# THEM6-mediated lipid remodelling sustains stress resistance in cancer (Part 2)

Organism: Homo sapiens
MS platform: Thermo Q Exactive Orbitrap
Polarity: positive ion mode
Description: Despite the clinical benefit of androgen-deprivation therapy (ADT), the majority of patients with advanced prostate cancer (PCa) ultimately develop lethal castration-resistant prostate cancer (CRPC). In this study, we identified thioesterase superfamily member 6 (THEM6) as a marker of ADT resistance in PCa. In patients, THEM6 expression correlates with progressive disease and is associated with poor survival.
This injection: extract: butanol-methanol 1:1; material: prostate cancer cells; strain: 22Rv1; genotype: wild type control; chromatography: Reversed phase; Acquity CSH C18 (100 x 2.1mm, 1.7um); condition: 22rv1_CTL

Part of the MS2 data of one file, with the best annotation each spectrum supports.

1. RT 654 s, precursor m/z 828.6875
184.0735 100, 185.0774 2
Lipid: PC O-40:2 (C48H94NO7P, [M+H]+).
Peaks: 184.0735 = C5H15NO4P+

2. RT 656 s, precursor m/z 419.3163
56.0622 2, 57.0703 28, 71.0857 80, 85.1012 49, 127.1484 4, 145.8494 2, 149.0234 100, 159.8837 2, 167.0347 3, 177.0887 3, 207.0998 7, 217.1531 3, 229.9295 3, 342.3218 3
Precursor ion composition C26H43O4+; no structure assigned.
Peaks: 57.0703 = C4H9+ | 71.0857 = C5H11+ | 85.1012 = C6H13+ | 149.0234 = C8H5O3+

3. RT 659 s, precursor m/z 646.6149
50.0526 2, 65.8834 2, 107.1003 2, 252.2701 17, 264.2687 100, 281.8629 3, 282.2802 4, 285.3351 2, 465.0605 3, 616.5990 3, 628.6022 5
Cer 18:1;O2/24:2, C42H79NO3, [M+H]+; ceramide by its class-specific fragments.
Peaks: 264.2687 = C18H34N+ | 628.6022 = C42H78NO2+

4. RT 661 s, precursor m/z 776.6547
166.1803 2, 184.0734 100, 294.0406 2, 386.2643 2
Lipid: PC O-36:0 (C44H90NO7P, [M+H]+).
Peaks: 184.0734 = C5H15NO4P+

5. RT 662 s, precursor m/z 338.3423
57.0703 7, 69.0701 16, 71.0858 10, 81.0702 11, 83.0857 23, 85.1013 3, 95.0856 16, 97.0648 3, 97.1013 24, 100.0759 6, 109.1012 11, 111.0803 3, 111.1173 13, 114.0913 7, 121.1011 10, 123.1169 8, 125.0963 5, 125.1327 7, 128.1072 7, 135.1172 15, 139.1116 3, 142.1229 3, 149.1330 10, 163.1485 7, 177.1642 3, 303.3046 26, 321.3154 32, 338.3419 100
C22H43NO, seen as [M+H]+: FA 22:1 amide. Double-bond position and branching are not determined. Compound class: fatty acid amide.
Peaks: 57.0703 = C4H9+ | 69.0701 = C5H9+ | 71.0858 = C5H11+ | 81.0702 = C6H9+ | 83.0857 = C6H11+ | 85.1013 = C6H13+ | 95.0856 = C7H11+ | 97.0648 = C6H9O+ | 97.1013 = C7H13+ | 100.0759 = C5H10NO+ | 109.1012 = C8H13+ | 111.0803 = C7H11O+ | 111.1173 = C8H15+ | 114.0913 = C6H12NO+ | 121.1011 = C9H13+ | 123.1169 = C9H15+ | 125.0963 = C8H13O+ | 125.1327 = C9H17+ | 128.1072 = C7H14NO+ | 135.1172 = C10H15+ | 139.1116 = C9H15O+ | 142.1229 = C8H16NO+ | 149.1330 = C11H17+ | 163.1485 = C12H19+ | 177.1642 = C13H21+ | 303.3046 = C22H39+ | 321.3154 = C22H41O+ | 338.3419 = precursor

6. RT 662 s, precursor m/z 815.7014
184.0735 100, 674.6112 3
SM 42:1;O2, C47H95N2O6P, [M+H]+; sphingomyelin by its class-specific fragments. Sum composition; the individual chains are not resolved.
Peaks: 184.0735 = C5H15NO4P+

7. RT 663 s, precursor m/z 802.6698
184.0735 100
Lipid PC O-38:1 (C46H92NO7P, [M+H]+); chains and positions are not fixed.
Peaks: 184.0735 = C5H15NO4P+

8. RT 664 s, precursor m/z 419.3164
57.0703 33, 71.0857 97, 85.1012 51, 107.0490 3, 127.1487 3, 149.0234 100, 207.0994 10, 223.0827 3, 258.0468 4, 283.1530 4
Ion C26H43O4+; neutral C26H42O4, RDBE 6; structure open.
Peaks: 57.0703 = C4H9+ | 71.0857 = C5H11+ | 85.1012 = C6H13+ | 149.0234 = C8H5O3+
